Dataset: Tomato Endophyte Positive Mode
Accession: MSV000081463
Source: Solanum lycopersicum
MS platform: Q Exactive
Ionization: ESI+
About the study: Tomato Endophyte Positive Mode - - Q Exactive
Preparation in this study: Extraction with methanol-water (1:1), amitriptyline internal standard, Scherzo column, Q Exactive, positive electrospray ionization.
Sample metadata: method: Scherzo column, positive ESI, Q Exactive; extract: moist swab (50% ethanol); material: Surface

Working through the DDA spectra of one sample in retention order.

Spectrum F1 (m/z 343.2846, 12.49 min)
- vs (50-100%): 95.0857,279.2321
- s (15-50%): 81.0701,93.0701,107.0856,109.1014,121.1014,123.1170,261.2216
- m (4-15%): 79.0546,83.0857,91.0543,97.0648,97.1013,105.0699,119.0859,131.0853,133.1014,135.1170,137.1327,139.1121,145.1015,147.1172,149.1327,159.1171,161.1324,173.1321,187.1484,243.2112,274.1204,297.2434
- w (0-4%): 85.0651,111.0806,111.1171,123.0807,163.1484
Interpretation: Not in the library, but it fragments like FA 18:2 ethyl ester offset by +34.0055 = +H2O2. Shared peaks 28, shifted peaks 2. That gives C20H38O4 ([M+H]+). Most simply two hydroxyls across a double bond, position undetermined. The link is tentative.
Fragment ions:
79.0546 C6H7+
81.0701 C6H9+
83.0857 C6H11+
91.0543 C7H7+
93.0701 C7H9+
95.0857 C7H11+
97.0648 C6H9O+
97.1013 C7H13+
105.0699 C8H9+
107.0856 C8H11+
109.1014 C8H13+
111.0806 C7H11O+
111.1171 C8H15+
119.0859 C9H11+
121.1014 C9H13+
123.0807 C8H11O+
123.1170 C9H15+
133.1014 C10H13+
135.1170 C10H15+
137.1327 C10H17+
139.1121 C9H15O+
147.1172 C11H15+
149.1327 C11H17+
161.1324 C12H17+
163.1484 C12H19+
279.2321 C18H31O2+
297.2434 C18H33O3+

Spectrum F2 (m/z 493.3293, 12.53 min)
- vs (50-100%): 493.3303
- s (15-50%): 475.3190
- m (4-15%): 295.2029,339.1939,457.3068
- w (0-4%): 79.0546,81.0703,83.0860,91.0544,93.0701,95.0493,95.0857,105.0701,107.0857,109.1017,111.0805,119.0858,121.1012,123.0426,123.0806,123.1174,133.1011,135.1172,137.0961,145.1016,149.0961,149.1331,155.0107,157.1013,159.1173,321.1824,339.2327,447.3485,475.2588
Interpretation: Ion C30H46NaO4+, likely [M+Na]+ of C30H46O4; structure open.
Fragment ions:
81.0703 C6H9+
93.0701 C7H9+
95.0857 C7H11+
105.0701 C8H9+
107.0857 C8H11+
109.1017 C8H13+
119.0858 C9H11+
121.1012 C9H13+
145.1016 C11H13+
159.1173 C12H15+
295.2029 C19H28NaO+
339.1939 C20H28NaO3+
475.3190 C30H44NaO3+
493.3303 C30H46NaO4+ precursor

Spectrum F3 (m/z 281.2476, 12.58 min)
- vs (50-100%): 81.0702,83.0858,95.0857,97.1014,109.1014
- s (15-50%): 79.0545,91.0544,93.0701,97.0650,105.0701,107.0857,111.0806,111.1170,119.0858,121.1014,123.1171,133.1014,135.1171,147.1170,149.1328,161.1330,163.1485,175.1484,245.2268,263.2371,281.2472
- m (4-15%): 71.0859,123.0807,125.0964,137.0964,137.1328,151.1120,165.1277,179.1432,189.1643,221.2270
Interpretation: Composition C18H33O2+; not identified further.
Fragment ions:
71.0859 C5H11+
79.0545 C6H7+
81.0702 C6H9+
83.0858 C6H11+
91.0544 C7H7+
93.0701 C7H9+
95.0857 C7H11+
97.0650 C6H9O+
97.1014 C7H13+
105.0701 C8H9+
107.0857 C8H11+
109.1014 C8H13+
111.0806 C7H11O+
111.1170 C8H15+
119.0858 C9H11+
121.1014 C9H13+
123.0807 C8H11O+
123.1171 C9H15+
125.0964 C8H13O+
133.1014 C10H13+
135.1171 C10H15+
137.0964 C9H13O+
137.1328 C10H17+
147.1170 C11H15+
149.1328 C11H17+
151.1120 C10H15O+
163.1485 C12H19+
165.1277 C11H17O+
179.1432 C12H19O+
221.2270 C16H29+
245.2268 C18H29+
263.2371 C18H31O+
281.2472 C18H33O2+ precursor

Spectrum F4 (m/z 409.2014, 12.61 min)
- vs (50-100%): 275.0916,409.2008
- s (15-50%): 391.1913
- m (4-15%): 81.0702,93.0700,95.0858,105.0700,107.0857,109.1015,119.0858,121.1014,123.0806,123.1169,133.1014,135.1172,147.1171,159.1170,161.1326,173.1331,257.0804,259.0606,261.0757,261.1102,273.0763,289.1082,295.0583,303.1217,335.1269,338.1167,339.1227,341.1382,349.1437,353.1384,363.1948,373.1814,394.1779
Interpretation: Composition C25H29O5+; not identified further.
Fragment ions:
81.0702 C6H9+
93.0700 C7H9+
95.0858 C7H11+
105.0700 C8H9+
107.0857 C8H11+
109.1015 C8H13+
119.0858 C9H11+
121.1014 C9H13+
123.0806 C8H11O+
123.1169 C9H15+
133.1014 C10H13+
135.1172 C10H15+
147.1171 C11H15+
159.1170 C12H15+
161.1326 C12H17+
173.1331 C13H17+
257.0804 C15H13O4+
259.0606 C14H11O5+
261.0757 C14H13O5+
273.0763 C15H13O5+
275.0916 C15H15O5+
289.1082 C16H17O5+
335.1269 C21H19O4+
339.1227 C20H19O5+
341.1382 C20H21O5+
349.1437 C22H21O4+
353.1384 C21H21O5+
363.1948 C24H27O3+
373.1814 C25H25O3+
391.1913 C25H27O4+
409.2008 C25H29O5+ precursor

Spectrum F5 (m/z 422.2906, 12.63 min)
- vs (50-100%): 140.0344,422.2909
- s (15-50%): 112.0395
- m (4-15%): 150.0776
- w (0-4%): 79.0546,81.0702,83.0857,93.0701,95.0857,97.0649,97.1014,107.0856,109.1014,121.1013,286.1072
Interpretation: Ion C24H40NO5+, likely [M+H]+ of C24H39NO5; structure open.
Fragment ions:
112.0395 C5H6NO2+
140.0344 C6H6NO3+
422.2909 C24H40NO5+ precursor
